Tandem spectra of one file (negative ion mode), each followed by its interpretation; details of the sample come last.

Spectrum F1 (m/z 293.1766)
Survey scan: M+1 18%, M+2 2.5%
peak 188.938 / 37
peak 192.115 / 50
peak 218.095 / 38
peak 220.148 / 725 C14H20O2-•
peak 221.155 / 1000 C14H21O2-
peak 222.159 / 182
peak 236.106 / 651 C13H16O4-•
peak 237.110 / 113
Annotation: The ion is C17H25O4-. Confidence 1.00. tR 331 s.

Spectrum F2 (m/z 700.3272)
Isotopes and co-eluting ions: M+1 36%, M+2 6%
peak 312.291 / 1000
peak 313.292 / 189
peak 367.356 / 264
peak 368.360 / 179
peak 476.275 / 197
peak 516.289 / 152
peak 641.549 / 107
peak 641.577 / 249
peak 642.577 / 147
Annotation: Formula C37H44FN7O6 ([M-H]-), rings plus double bonds: 19. No structure assigned. tR 554 s.

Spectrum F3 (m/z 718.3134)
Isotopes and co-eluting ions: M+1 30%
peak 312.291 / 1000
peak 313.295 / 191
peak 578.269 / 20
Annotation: Level 4: C35H42FN9O7 | [M-H]-. tR 650 s.

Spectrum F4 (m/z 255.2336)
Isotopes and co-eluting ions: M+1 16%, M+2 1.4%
peak 168.044 / 6
peak 237.223 / 15 C16H29O-
peak 246.793 / 5
peak 255.233 / 1000 C16H31O2- (precursor)
Annotation: The ion is C16H31O2-. Likely class: Fatty Acyls. Confidence 0.95. tR 539 s.

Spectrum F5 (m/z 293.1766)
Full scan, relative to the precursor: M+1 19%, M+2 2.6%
peak 108.922 / 22
peak 188.940 / 63
peak 192.115 / 71
peak 205.124 / 24
peak 218.095 / 22
peak 220.147 / 811 C14H20O2-•
peak 221.155 / 1000 C14H21O2-
peak 222.160 / 181
peak 236.106 / 643 C13H16O4-•
peak 237.111 / 120
peak 249.185 / 28
Annotation: The ion is C17H25O4-. Confidence 1.00. tR 328 s.

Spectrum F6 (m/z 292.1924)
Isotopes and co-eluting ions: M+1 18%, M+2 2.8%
peak 177.092 / 88 C11H13O2-
peak 218.096 / 120 C13H14O3-•
peak 220.147 / 198 C14H20O2-•
peak 221.157 / 209
peak 235.122 / 1000 C13H17NO3-•
peak 236.122 / 185
Annotation: C17H26NO3-; most likely C17H27NO3 as [M-H]-. No structure assigned. Confidence 0.98. tR 378 s.

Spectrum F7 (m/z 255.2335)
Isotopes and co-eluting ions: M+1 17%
peak 227.086 / 8
peak 237.222 / 16 C16H29O-
peak 237.243 / 6
peak 255.234 / 1000 C16H31O2- (precursor)
Annotation: The ion is C16H31O2-. Likely class: Fatty Acyls. Confidence 0.94. tR 541 s.

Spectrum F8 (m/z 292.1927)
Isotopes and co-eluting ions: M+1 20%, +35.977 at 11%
peak 177.093 / 112 C11H13O2-
peak 193.163 / 68
peak 218.095 / 64
peak 220.146 / 51
peak 221.154 / 198 C14H21O2-
peak 235.122 / 1000 C13H17NO3-•
peak 236.105 / 42
peak 236.124 / 48
Annotation: C17H26NO3-; most likely C17H27NO3 as [M-H]-. No structure assigned. Confidence 0.98. tR 377 s.

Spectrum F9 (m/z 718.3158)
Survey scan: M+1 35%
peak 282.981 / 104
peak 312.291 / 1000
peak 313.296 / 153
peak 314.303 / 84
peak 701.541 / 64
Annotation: C37H42F2N7O6- fits the precursor and fragments; [M-H]- of C37H43F2N7O6. Structure not assigned. tR 633 s.

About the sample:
Acquired on: Bruker timsTOF
Run type: blank
Dataset: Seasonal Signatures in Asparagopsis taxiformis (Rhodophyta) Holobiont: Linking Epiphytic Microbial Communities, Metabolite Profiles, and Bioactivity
